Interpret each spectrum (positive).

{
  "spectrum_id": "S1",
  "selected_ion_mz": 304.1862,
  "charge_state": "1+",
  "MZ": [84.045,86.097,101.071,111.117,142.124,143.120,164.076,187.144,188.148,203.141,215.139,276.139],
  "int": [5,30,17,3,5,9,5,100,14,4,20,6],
  "assignment": ["C4H6NO+","C5H12N+","C4H9N2O+","","","","","C9H19N2O2+","","","C10H19N2O3+ loss of C3H7NO2",""]
}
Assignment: Ion C13H26N3O5+, likely [M+H]+ of C13H25N3O5; structure open. Class: Polypeptides. Elutes at 1.2 min.
Structure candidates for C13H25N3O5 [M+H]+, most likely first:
Thr-Leu-Ala, CC(C)CC(NC(=O)C(N)C(C)O)C(=O)NC(C)C(=O)O (29%)
Thr-Ile-Ala, CCC(C)C(NC(=O)C(N)C(C)O)C(=O)NC(C)C(=O)O (12%)
other (59%)

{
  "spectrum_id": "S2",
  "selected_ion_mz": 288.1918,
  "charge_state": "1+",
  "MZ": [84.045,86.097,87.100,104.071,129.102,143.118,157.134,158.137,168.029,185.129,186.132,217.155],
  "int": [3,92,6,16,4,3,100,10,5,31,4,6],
  "assignment": ["","C5H12N+","","C4H10NO2+","C6H13N2O+","","C8H17N2O+","","","C9H17N2O2+","","C10H21N2O3+ loss of C3H5NO"]
}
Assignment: Ion C13H26N3O4+, likely [M+H]+ of C13H25N3O4; structure open. Class: Polypeptides. Elutes at 1.7 min.

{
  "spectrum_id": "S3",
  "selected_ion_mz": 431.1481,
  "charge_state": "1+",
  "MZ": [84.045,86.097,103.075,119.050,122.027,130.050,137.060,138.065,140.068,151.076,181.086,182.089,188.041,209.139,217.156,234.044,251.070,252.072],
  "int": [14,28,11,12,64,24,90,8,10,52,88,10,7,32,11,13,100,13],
  "assignment": ["C4H6NO+","C5H12N+","C5H11O2+","C8H7O+","C3H8NO2S+","C5H8NO3+","C8H9O2+","","","C9H11O2+","C10H13O3+","","C3H10NO8+","C9H21O5+","C10H21N2O3+","C8H12NO5S+","",""]
}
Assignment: Ion C18H27N2O8S+, likely [M+H]+ of C18H26N2O8S; structure open. Class: Carboxylic acids and derivatives. Elutes at 1.2 min.
Structure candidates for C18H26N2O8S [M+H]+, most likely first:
COc1cc(C(CCO)SCC(NC(=O)CCC(N)C(=O)O)C(=O)O)ccc1O (in silico) (11%)
other (89%)

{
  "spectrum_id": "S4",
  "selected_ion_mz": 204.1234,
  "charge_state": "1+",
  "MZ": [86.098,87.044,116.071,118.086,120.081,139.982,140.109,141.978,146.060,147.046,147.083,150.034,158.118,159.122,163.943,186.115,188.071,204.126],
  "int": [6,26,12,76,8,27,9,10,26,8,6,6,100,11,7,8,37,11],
  "assignment": ["","C4H7O2+","C5H10NO2+ loss of C4H8O2","C5H12NO2+ loss of C4H6O2","C8H10N+ loss of CH8O4","","","","","","","","C8H16NO2+ loss of CH2O2","","","","",""]
}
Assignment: The ion is C9H18NO4+. Class: Carboxylic acids and derivatives. Elutes at 1.6 min.

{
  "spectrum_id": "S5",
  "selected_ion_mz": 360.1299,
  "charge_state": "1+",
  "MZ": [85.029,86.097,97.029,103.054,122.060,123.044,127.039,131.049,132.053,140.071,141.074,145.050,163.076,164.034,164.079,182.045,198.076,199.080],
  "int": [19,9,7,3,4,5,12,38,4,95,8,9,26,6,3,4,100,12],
  "assignment": ["C4H5O2+","C5H12N+","C5H5O2+","","C7H8NO+","C7H7O2+","C6H7O3+","C9H7O+","","C7H10NO2+","","C6H9O4+","C10H11O2+","C8H6NO3+","","","C9H12NO4+",""]
}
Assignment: Ion C15H22NO9+, likely [M+H]+ of C15H21NO9; structure open. Elutes at 1.5 min.

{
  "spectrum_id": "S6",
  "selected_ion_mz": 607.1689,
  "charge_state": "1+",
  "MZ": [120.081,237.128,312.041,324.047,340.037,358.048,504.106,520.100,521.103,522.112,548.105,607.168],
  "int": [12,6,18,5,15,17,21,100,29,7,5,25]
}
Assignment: Not annotated. Elutes at 1.4 min.

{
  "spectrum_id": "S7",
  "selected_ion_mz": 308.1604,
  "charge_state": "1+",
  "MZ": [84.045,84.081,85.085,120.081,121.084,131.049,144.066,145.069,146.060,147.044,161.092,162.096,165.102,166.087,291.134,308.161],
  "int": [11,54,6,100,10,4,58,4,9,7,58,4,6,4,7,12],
  "assignment": ["C4H6NO+","C5H10N+","","C8H10N+","","C9H7O+","C6H10NO3+","","","","C6H13N2O3+","","C9H13N2O+","","C15H19N2O4+ loss of NH3","C15H22N3O4+ (precursor)"]
}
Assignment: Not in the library, but it fragments like Phe-Gln (NC(=O)CCC(NC(=O)C(N)Cc1ccccc1)C(=O)O) offset by +14.0157 = +CH2. Ion C15H22N3O4+, neutral C15H21N3O4. The scaffold is a hypothesis. Elutes at 1.6 min.

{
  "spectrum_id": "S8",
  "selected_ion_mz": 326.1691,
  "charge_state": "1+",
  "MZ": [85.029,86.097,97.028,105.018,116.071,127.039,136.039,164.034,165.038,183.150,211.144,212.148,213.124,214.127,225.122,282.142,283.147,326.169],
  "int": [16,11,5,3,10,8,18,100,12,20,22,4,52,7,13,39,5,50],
  "assignment": ["C4H5O2+","C5H12N+","C5H5O2+","","C5H10NO2+","C6H7O3+","C7H6NO2+","C8H6NO3+","","C10H19N2O+","C11H19N2O2+","","C10H17N2O3+","","C9H18N2NaO3+","C11H21N3NaO4+ loss of C2H4O","","C13H25N3NaO5+ (precursor)"]
}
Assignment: Ion C13H25N3NaO5+, likely [M+Na]+ of C13H25N3O5; structure open. Class: Polypeptides. This ion alone may not settle the call. Elutes at 1.2 min.

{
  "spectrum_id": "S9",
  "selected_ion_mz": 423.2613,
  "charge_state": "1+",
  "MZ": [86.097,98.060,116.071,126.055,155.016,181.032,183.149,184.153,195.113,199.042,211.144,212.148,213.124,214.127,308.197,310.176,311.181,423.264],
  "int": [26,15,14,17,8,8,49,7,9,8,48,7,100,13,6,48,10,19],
  "assignment": ["C5H12N+","C5H8NO+","C5H10NO2+","C6H8NO2+","","","C10H19N2O+","","C10H15N2O2+","","C11H19N2O2+","","C10H17N2O3+","","C16H26N3O3+","C15H24N3O4+","","C21H35N4O5+ (precursor)"]
}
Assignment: Ion C21H35N4O5+, likely [M+H]+ of C21H34N4O5; structure open. Class: Polypeptides. Elutes at 1.7 min.
Structure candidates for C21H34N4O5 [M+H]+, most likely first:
CC(C)CC(N)C(=O)N1CCCC1C(=O)N1CCCC1C(=O)N1CCCC1C(=O)O (in silico) (12%)
CCC(C)C(N)C(=O)N1CCCC1C(=O)N1CCCC1C(=O)N1CCCC1C(=O)O (in silico) (9%)
other (79%)

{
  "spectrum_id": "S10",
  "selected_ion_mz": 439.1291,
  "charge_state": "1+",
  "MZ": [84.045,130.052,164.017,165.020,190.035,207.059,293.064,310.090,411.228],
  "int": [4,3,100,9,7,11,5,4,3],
  "assignment": ["","","C8H6NOS+","","C6H8NO6+","C10H11N2OS+","","",""]
}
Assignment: Ion C18H23N4O7S+, likely [M+H]+ of C18H22N4O7S; structure open. Class: Carboxylic acids and derivatives. Elutes at 1.6 min.

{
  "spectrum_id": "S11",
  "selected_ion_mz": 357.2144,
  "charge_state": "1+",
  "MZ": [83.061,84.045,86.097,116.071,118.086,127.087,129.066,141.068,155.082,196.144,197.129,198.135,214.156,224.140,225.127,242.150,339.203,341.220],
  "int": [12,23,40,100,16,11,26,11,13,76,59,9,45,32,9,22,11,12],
  "assignment": ["","C4H6NO+","C5H12N+","C5H10NO2+","C5H12NO2+","C6H11N2O+","C5H9N2O2+","","C7H11N2O2+","C10H18N3O+","C10H17N2O2+","","C10H20N3O2+","C11H18N3O2+","","C11H20N3O3+","C16H27N4O4+ loss of H2O",""]
}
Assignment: Ion C16H29N4O5+, likely [M+H]+ of C16H28N4O5; structure open. Class: Carboxylic acids and derivatives. Elutes at 1.6 min.
Structure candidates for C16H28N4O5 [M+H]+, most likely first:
Gln-Leu-Pro, CC(C)CC(NC(=O)C(N)CCC(N)=O)C(=O)N1CCCC1C(=O)O (46%)
Gln-Ile-Pro, CCC(C)C(NC(=O)C(N)CCC(N)=O)C(=O)N1CCCC1C(=O)O (12%)
other (42%)

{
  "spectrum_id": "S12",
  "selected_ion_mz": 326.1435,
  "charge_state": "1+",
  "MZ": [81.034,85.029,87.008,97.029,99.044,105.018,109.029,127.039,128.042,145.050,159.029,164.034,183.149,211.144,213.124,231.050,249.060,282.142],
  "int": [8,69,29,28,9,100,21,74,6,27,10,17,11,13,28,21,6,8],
  "assignment": ["C5H5O+","C4H5O2+","C3H3O3+","C5H5O2+","C5H7O2+","C3H5O4+","C6H5O2+","C6H7O3+","","C6H9O4+","C6H7O5+","C8H6NO3+","","","","C9H11O7+ loss of C3H13NO2","C9H13O8+ loss of C3H11NO",""]
}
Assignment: Ion C12H24NO9+, likely [M+NH4]+ of C12H20O9; structure open. Class: Organooxygen compounds. Elutes at 1.1 min.
Structure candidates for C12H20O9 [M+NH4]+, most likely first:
CC(C)OC1OC(COC(=O)CC(=O)O)C(O)C(O)C1O (in silico) (15%)
CCCOC1OC(COC(=O)CC(=O)O)C(O)C(O)C1O (in silico) (7%)
other (78%)

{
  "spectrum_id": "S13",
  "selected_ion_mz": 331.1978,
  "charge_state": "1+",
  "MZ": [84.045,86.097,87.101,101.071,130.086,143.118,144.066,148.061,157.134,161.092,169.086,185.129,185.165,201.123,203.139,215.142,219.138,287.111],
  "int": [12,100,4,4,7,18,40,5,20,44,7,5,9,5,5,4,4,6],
  "assignment": ["C4H6NO+","C5H12N+","","C4H9N2O+","C6H12NO2+","C7H15N2O+","C6H10NO3+","C5H10NO4+","C8H17N2O+","C6H13N2O3+","C9H13O3+","C9H17N2O2+","C10H21N2O+","C9H17N2O3+","C9H19N2O3+","","",""]
}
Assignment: Ion C14H27N4O5+, likely [M+H]+ of C14H26N4O5; structure open. Elutes at 1.4 min.

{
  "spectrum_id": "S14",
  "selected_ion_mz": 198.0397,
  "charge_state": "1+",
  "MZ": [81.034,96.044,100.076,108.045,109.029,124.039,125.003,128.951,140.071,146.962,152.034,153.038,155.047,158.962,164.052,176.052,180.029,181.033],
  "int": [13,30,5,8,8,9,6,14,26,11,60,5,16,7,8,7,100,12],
  "assignment": ["C5H5O+","C5H6NO+","","C6H6NO+ loss of C2H2O4","C6H5O2+ loss of C2H3NO3","C6H6NO2+ loss of C2H2O3","","","","","C7H6NO3+ loss of CH2O2","","","","","","C8H6NO4+ loss of H2O",""]
}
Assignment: Ion C8H8NO5+, likely [M+H]+ of C8H7NO5; structure open. Elutes at 0.9 min.
Structure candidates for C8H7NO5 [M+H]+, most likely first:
TRIBOA, O=C1C(O)Oc2cc(O)ccc2N1O (20%)
other (80%)

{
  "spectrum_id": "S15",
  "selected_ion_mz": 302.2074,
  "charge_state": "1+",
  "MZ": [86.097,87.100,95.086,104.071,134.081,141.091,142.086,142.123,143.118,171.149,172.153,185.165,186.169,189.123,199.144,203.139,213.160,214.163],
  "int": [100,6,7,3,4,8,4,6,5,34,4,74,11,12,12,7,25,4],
  "assignment": ["C5H12N+","","C7H11+","","C5H12NO3+","C8H13O2+","","C8H16NO+","C7H15N2O+","C9H19N2O+","","C10H21N2O+","","C8H17N2O3+","C10H19N2O2+","C9H19N2O3+ loss of C5H9NO","C11H21N2O2+ loss of C3H7NO2",""]
}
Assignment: Ion C14H28N3O4+, likely [M+H]+ of C14H27N3O4; structure open. Elutes at 1.4 min.

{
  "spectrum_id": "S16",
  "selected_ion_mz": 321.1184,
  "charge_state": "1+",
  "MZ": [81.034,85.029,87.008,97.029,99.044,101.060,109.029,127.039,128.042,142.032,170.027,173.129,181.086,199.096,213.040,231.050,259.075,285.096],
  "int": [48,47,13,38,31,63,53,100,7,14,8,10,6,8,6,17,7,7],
  "assignment": ["C5H5O+","C4H5O2+","C3H3O3+","C5H5O2+","C5H7O2+","C5H9O2+","C6H5O2+","C6H7O3+","","","","","C10H13O3+","C10H15O4+","","C9H11O7+ loss of C4H10O2","","C13H17O7+ loss of 2 H2O"]
}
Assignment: The ion is C13H21O9+. Elutes at 0.9 min.

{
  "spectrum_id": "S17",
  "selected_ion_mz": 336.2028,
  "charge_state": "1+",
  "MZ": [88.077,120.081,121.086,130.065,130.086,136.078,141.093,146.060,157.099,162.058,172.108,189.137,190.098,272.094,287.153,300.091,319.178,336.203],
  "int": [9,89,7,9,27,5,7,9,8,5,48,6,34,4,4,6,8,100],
  "assignment": ["C4H10NO+","C8H10N+","","C9H8N+","C6H12NO2+","","","C9H8NO+","","","C7H14N3O2+","","C10H12N3O+","","","","C16H23N4O3+ loss of NH3","C16H26N5O3+ (precursor)"]
}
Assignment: Ion C16H26N5O3+, likely [M+H]+ of C16H25N5O3; structure open. Class: Carboxylic acids and derivatives. Elutes at 1.2 min.
Structure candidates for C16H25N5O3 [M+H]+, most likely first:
COC(=O)C(CCCNC(=N)N)NC(=O)C(N)Cc1ccccc1 (in silico) (9%)
N=C(N)NCCCCC(NC(=O)C(N)Cc1ccccc1)C(=O)O (in silico) (4%)
other (87%)

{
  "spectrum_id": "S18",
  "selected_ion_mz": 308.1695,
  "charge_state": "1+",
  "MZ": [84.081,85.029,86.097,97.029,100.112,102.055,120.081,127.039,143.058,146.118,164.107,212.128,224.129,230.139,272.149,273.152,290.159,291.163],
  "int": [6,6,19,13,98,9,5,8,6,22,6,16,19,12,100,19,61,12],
  "assignment": ["C5H10N+","C4H5O2+","C5H12N+","C5H5O2+","C6H14N+","C4H8NO2+","C8H10N+","C6H7O3+","","C7H16NO2+","C10H14NO+","C11H18NO3+ loss of C2H8O4","C12H18NO3+ loss of CH8O4","C11H20NO4+ loss of C2H6O3","C13H22NO5+ loss of 2 H2O","","C13H24NO6+ loss of H2O",""]
}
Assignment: Tentative composition C13H26NO7+. Elutes at 1.1 min.

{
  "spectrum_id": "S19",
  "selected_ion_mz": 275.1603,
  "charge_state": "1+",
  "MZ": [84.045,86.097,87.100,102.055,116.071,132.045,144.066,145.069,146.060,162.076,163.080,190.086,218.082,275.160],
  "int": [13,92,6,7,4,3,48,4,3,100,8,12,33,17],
  "assignment": ["C4H6NO+","C5H12N+","","C4H8NO2+","","","C6H10NO3+","","","C6H12NO4+","","C11H12NO2+ loss of CH11NO3","","C12H23N2O5+ (precursor)"]
}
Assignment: Ion C12H23N2O5+, likely [M+H]+ of C12H22N2O5; structure open. Class: Carboxylic acids and derivatives. Elutes at 1.5 min.

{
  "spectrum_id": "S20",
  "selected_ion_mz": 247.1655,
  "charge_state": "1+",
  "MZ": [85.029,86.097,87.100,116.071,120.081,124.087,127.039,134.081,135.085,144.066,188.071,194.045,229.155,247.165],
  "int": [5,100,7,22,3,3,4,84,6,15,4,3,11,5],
  "assignment": ["C4H5O2+","C5H12N+","","C5H10NO2+","","","","C5H12NO3+","","","","","C11H21N2O3+ loss of H2O","C11H23N2O4+ (precursor)"]
}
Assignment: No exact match. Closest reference: Leu-Glu, CC(C)CC(N)C(=O)NC(CCC(=O)O)C(=O)O ([M+H]+ 261.1445), shifted by -13.9793 (+H2 -O). Formula C11H22N2O4, [M+H]+. The formula is firmer than the structure. Elutes at 1.0 min.

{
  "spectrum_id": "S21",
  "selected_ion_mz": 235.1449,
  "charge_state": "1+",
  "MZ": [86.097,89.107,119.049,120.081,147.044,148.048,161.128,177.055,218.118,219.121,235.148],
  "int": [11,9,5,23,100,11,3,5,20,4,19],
  "assignment": ["","C4H13N2+","C8H7O+","","C9H7O2+ loss of C4H12N2","","","","C13H16NO2+ loss of NH3","",""]
}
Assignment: Level 3: C13H18N2O2 | [M+H]+ | Coumaroyl putrescin or isomer | NCCCCNC(=O)C=Cc1ccc(O)cc1. Class: Phenylpropanoids and polyketides > Cinnamic acids and derivatives. Elutes at 1.3 min.

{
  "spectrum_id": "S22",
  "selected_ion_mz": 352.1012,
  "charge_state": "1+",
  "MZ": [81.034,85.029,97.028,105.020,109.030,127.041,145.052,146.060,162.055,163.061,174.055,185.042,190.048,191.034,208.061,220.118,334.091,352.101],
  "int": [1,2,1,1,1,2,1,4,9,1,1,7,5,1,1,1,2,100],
  "assignment": ["C5H5O+","C4H5O2+","C5H5O2+","","","","C9H7NO+•","C9H8NO+","C9H8NO2+","","C10H8NO2+","C6H10NaO5+","C8H9NNaO3+","C10H7O4+","C10H10NO4+","","C14H17NNaO7+ loss of H2O","C14H19NNaO8+ (precursor)"]
}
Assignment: Ion C14H19NNaO8+, likely [M+Na]+ of C14H19NO8; structure open. Class: Organooxygen compounds. This ion alone may not settle the call. Elutes at 1.0 min.

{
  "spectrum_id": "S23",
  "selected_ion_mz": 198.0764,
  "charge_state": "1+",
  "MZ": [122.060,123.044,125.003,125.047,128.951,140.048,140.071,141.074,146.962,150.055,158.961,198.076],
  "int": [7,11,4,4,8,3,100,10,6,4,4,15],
  "assignment": ["C7H8NO+ loss of C2H4O3","C7H7O2+ loss of C2H5NO2","","","","","C7H10NO2+ loss of C2H2O2","","","","","C9H12NO4+ (precursor)"]
}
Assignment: Ion C9H12NO4+, likely [M+H]+ of C9H11NO4; structure open. Elutes at 1.4 min.
Structure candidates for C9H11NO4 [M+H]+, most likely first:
2-hydroxy-N-(2-hydroxy-4-methoxyphenyl)acetamide, COc1ccc(NC(=O)CO)c(O)c1 (16%)
COc1ccc(O)c(NC(=O)CO)c1 (in silico) (3%)
other (81%)

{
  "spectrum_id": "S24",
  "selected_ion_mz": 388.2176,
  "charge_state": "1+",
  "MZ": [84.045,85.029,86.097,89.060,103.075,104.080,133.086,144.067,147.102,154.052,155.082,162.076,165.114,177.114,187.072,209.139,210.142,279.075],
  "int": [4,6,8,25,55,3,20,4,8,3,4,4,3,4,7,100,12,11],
  "assignment": ["","C4H5O2+","","C4H9O2+","C5H11O2+","","C6H13O3+","","C7H15O3+","","","C6H12NO4+","","","","C9H21O5+","",""]
}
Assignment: Ion C15H34NO10+, likely [M+NH4]+ of C15H30O10; structure open. Class: Organooxygen compounds. Elutes at 1.1 min.
Structure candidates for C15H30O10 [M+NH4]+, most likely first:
COCCOCCOCCOCCOC1OC(CO)C(O)C(O)C1O (in silico) (22%)
other (78%)

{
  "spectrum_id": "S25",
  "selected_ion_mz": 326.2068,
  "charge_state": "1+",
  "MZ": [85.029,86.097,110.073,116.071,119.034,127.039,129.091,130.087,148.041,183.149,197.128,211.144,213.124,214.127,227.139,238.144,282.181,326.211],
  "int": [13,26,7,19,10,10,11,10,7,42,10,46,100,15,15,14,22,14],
  "assignment": ["C4H5O2+","C5H12N+","","C5H10NO2+","C4H7O4+","C6H7O3+","C7H13O2+","C6H12NO2+","","C10H19N2O+","C10H17N2O2+","C11H19N2O2+","C10H17N2O3+","","C11H19N2O3+ loss of C5H9NO","C13H20NO3+ loss of C3H8N2O","C14H24N3O3+ loss of C2H4O","C16H28N3O4+ (precursor)"]
}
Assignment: Ion C16H28N3O4+, likely [M+H]+ of C16H27N3O4; structure open. Class: Polypeptides. Elutes at 1.5 min.
Structure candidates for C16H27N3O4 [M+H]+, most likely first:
Ile-Pro-Pro, CCC(C)C(N)C(=O)N1CCCC1C(=O)N1CCCC1C(=O)O (23%)
Leu-Pro-Pro, CC(C)CC(N)C(=O)N1CCCC1C(=O)N1CCCC1C(=O)O (21%)
other (56%)

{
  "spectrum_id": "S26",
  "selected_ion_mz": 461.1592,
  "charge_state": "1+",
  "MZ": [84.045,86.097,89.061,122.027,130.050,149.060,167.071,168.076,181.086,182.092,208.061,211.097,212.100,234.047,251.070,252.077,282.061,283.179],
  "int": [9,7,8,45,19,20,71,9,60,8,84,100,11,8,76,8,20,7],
  "assignment": ["C4H6NO+","C5H12N+","C4H9O2+","C3H8NO2S+","C5H8NO3+","C9H9O2+","C9H11O3+","","C10H13O3+","","C10H10NO4+","C11H15O4+","","","","","C12H12NO7+",""]
}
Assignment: Ion C19H29N2O9S+, likely [M+H]+ of C19H28N2O9S; structure open. Class: Carboxylic acids and derivatives. Elutes at 1.4 min.
Structure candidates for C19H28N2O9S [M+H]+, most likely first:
COc1cc(C(CCO)SCC(NC(=O)CCC(N)C(=O)O)C(=O)O)cc(OC)c1O (in silico) (16%)
other (84%)

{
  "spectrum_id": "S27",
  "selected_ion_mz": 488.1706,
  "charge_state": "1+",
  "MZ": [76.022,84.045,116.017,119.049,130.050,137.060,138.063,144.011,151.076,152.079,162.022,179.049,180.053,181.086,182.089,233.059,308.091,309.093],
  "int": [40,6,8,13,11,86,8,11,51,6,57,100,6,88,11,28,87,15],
  "assignment": ["C2H6NS+","C4H6NO+","C4H6NOS+","C8H7O+","C5H8NO3+","C8H9O2+","","C5H6NO2S+","C9H11O2+","","C5H8NO3S+","","","C10H13O3+","","","",""]
}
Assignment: Ion C20H30N3O9S+, likely [M+H]+ of C20H29N3O9S; structure open. Class: Carboxylic acids and derivatives. Elutes at 1.3 min.
Structure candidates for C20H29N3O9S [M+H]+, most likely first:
COc1cc(C(CCO)SCC(NC(=O)CCC(N)C(=O)O)C(=O)NCC(=O)O)ccc1O (in silico) (18%)
COc1cc(CC(CO)SCC(NC(=O)CCC(N)C(=O)O)C(=O)NCC(=O)O)ccc1O (6%)
other (76%)

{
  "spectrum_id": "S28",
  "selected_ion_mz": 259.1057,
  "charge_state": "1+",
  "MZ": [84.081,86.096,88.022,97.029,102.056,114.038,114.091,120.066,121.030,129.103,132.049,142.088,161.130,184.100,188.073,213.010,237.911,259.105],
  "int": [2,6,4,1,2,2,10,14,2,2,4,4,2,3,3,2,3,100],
  "assignment": ["C5H10N+","C5H12N+","","C5H5O2+","C4H8NO2+","","C6H12NO+","C4H10NO3+","","C6H13N2O+","","","","C12H12N2+•","","","","C12H16N2NaO3+ (precursor)"]
}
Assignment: Ion C12H16N2NaO3+, likely [M+Na]+ of C12H16N2O3; structure open. Class: Carboxylic acids and derivatives. This ion alone may not settle the call. Elutes at 1.4 min.

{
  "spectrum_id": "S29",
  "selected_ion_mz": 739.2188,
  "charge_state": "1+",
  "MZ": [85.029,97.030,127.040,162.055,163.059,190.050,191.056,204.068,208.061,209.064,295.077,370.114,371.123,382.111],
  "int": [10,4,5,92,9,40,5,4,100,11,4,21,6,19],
  "assignment": ["C4H5O2+","","","C9H8NO2+","","C10H8NO3+","","","C10H10NO4+","","","C16H20NO9+","C19H19N2O6+",""]
}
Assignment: The ion is C32H39N2O18+. Class: Indoles and derivatives. Elutes at 1.5 min.

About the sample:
Sample origin: Zea mays
Mass spectrometer: Q-Exactive
Preparation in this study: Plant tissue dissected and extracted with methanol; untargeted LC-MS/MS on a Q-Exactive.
Run details: material: corn plant tissue; extract: methanol; treatment: untreated control
Study: Corn-Bacillus Interaction V
Tags: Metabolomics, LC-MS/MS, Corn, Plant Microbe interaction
